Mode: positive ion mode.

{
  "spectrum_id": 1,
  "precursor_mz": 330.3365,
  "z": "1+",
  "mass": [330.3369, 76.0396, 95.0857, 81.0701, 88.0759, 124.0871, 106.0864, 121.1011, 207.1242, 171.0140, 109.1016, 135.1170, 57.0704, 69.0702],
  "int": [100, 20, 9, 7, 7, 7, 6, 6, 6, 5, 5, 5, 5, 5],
  "ion": ["precursor", "", "C7H11+", "C6H9+", "", "", "", "C9H13+", "", "", "C8H13+", "C10H15+", "C4H9+", "C5H9+"]
}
Composition C20H44NO2+; not identified further. (p = 0.99). RT 5.2 min.

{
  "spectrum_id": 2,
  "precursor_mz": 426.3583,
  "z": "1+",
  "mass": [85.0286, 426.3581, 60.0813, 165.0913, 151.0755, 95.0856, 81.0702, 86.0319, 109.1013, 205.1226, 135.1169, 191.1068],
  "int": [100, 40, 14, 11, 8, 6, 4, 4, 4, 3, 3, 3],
  "ion": ["C4H5O2+", "precursor", "C3H10N+", "C10H13O2+", "C9H11O2+", "C7H11+", "C6H9+", "", "", "", "", ""]
}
Composition C25H48NO4+; not identified further. Likely class: Fatty Acyls. (p = 1.00). RT 5.4 min.

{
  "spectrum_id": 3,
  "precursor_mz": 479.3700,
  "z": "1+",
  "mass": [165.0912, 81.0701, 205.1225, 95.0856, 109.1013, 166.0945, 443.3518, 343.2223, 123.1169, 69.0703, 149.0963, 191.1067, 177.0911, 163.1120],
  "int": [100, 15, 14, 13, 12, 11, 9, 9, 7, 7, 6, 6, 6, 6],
  "ion": ["C10H13O2+", "C6H9+", "C13H17O2+", "C7H11+", "C8H13+", "", "C29H47O3+", "", "C9H15+", "C5H9+", "C10H13O+", "C12H15O2+", "C11H13O2+", "C11H15O+"]
}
Likely formula C29H50O5 ([M+H]+, ion C29H51O5+). Likely class: Prenol lipids. (p = 0.95). RT 5.5 min.
Structure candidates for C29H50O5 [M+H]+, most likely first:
Cc1c(C)c2c(c(C)c1O)CCC(C)(CCCC(C)CCCC(C)(O)CCC(O)C(C)(C)O)O2, p=0.30
Cc1c(C)c2c(c(C)c1O)CCC(C)(CCCC(CO)CCCC(CO)CCCC(C)CO)O2, p=0.12
CCC(O)C(O)CCC(C)(O)CCCC(C)CCCC1(C)CCc2c(C)c(O)c(C)c(C)c2O1, p=0.06
none of these, p=0.52

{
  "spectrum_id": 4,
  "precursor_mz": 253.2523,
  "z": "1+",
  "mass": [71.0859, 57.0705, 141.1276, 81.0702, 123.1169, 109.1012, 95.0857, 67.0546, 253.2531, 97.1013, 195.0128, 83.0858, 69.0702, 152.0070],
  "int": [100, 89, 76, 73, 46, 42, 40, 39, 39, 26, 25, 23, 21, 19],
  "ion": ["C5H11+", "C4H9+", "C9H17O+", "C6H9+", "C9H15+", "C8H13+", "C7H11+", "C5H7+", "precursor", "C7H13+", "", "C6H11+", "C5H9+", ""]
}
Composition C17H33O+; not identified further. Likely class: Fatty Acyls. (p = 1.00). RT 5.5 min.

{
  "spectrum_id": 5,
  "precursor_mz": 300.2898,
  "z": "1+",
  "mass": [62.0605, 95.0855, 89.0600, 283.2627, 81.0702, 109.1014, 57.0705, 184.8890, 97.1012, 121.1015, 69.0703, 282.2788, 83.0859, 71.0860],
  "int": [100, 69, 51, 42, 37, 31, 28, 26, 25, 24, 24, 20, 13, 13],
  "ion": ["C2H8NO+", "C7H11+", "", "C18H35O2+", "C6H9+", "C8H13+", "C4H9+", "", "C7H13+", "C9H13+", "C5H9+", "C18H36NO+", "C6H11+", "C5H11+"]
}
NAE 16:0, C18H37NO2, [M+H]+; N-acylethanolamine by its class-specific fragments. RT 5.5 min.

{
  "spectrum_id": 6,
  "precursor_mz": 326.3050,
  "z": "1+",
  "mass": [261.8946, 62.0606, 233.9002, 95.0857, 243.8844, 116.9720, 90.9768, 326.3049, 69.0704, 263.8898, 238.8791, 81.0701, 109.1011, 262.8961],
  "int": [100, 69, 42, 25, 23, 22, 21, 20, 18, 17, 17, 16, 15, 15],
  "ion": ["", "C2H8NO+", "", "C7H11+", "", "", "", "precursor", "C5H9+", "", "", "C6H9+", "C8H13+", ""]
}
[M+H]+ of NAE 18:1, C20H39NO2 (rule-based lipid annotation). RT 5.6 min.

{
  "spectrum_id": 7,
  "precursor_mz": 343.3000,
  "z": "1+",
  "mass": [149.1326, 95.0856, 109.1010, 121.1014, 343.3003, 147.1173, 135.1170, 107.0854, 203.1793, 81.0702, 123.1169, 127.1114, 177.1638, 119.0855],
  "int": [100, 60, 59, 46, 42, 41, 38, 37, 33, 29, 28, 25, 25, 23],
  "ion": ["C11H17+", "C7H11+", "C8H13+", "C9H13+", "precursor", "C11H15+", "C10H15+", "C8H11+", "C15H23+", "C6H9+", "C9H15+", "C8H15O+", "C13H21+", "C9H11+"]
}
Composition C24H39O+; not identified further. Likely class: Steroids and steroid derivatives. (p = 1.00). RT 5.7 min.

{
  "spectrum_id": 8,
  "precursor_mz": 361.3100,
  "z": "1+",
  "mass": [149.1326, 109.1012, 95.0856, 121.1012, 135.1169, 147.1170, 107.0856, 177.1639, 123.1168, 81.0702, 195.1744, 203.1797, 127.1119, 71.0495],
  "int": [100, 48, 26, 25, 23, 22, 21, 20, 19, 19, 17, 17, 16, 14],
  "ion": ["C11H17+", "C8H13+", "C7H11+", "C9H13+", "C10H15+", "C11H15+", "C8H11+", "C13H21+", "C9H15+", "C6H9+", "C13H23O+", "C15H23+", "C8H15O+", "C4H7O+"]
}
Composition C24H41O2+; not identified further. (p = 0.99). RT 5.7 min.

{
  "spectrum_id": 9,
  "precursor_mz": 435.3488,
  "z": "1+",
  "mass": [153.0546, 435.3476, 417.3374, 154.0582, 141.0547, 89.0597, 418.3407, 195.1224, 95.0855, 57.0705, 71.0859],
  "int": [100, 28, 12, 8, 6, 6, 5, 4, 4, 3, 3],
  "ion": ["C8H9O3+", "precursor", "C27H45O3+", "", "C7H9O3+", "", "", "", "", "", ""]
}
Composition C27H47O4+; not identified further. (p = 0.98). RT 5.7 min.

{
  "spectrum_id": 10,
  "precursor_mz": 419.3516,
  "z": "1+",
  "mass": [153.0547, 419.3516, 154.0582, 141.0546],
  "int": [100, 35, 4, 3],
  "ion": ["C8H9O3+", "precursor", "", ""]
}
Likely formula C27H46O3 ([M+H]+, ion C27H47O3+). (p = 0.91). RT 5.9 min.
Structure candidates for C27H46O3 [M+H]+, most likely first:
CCCCCCCCCCCCCCCCCCCCC1=CC(=O)C=C(OC)C1=O (in silico), p=0.08
COc1c(O)cc(O)cc1CCC(C)CCCC(C)CCCC(C)CCC=C(C)C, p=0.04
none of these, p=0.88

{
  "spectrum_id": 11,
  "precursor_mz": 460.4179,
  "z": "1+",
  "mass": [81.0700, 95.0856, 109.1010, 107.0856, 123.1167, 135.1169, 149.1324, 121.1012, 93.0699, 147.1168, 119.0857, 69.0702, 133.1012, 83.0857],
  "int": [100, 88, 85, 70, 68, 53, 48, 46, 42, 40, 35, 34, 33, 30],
  "ion": ["C6H9+", "C7H11+", "C8H13+", "C8H11+", "C9H15+", "C10H15+", "C11H17+", "C9H13+", "C7H9+", "C11H15+", "C9H11+", "C5H9+", "C10H13+", "C6H11+"]
}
Likely formula C30H50O2 ([M+NH4]+, ion C30H54NO2+). Likely class: Prenol lipids. (p = 0.94). RT 5.9 min.
Structure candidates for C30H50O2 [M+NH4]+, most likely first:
diepoxysqualene, CC(=CCCC=C(C)CCC=C(C)CCC1OC1(C)C)CCC=C(C)CCC1OC1(C)C, p=0.20
CC(=CCCC=C(C)CCC1OC1(C)C)CCC=C(C)CCC=C(C)CCC1OC1(C)C, p=0.03
none of these, p=0.77

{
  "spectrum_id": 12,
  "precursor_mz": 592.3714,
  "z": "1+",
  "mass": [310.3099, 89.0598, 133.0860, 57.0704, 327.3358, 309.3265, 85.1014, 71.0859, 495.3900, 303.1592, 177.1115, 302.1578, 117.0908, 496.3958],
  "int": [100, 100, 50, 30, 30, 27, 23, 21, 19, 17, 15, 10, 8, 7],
  "ion": ["C20H40NO+", "C4H9O2+", "C6H13O3+", "C4H9+", "", "", "C6H13+", "C5H11+", "C26H55O8+", "C18H23O4+", "C8H17O4+", "C18H24NOS+", "C6H13O2+", ""]
}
Composition C26H58NO11S+; not identified further. Likely class: Organic sulfuric acids and derivatives. (p = 0.98). RT 6.0 min.

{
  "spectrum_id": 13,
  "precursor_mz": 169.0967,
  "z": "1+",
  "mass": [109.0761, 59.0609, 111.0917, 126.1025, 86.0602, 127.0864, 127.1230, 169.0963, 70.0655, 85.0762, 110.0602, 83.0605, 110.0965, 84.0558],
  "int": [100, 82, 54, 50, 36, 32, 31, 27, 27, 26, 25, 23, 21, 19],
  "ion": ["C6H9N2+", "C2H7N2+", "C6H11N2+", "", "C4H8NO+", "C6H11N2O+", "", "precursor", "C4H8N+", "C4H9N2+", "C6H8NO+", "C4H7N2+", "C7H12N+", ""]
}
Composition C8H13N2O2+; not identified further. (p = 0.99). RT 7.7 min.

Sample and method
Organism: Mus musculus
Acquired on: Q Exactive
Study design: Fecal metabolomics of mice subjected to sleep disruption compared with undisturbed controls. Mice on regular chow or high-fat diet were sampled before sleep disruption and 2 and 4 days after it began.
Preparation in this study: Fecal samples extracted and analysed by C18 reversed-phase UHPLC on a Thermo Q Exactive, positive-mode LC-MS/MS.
This injection: method: C18 RP UHPLC, Q Exactive, positive mode; latitude and longitude as deposited: 42.06 N, 87.67 W; strain: C57BL/6N; material: feces; medium: high-fat diet; time: day 4 of sleep disruption; treatment: control (no sleep disruption)
Project: ONR MouseStudy
Keywords: Sleep Disruption
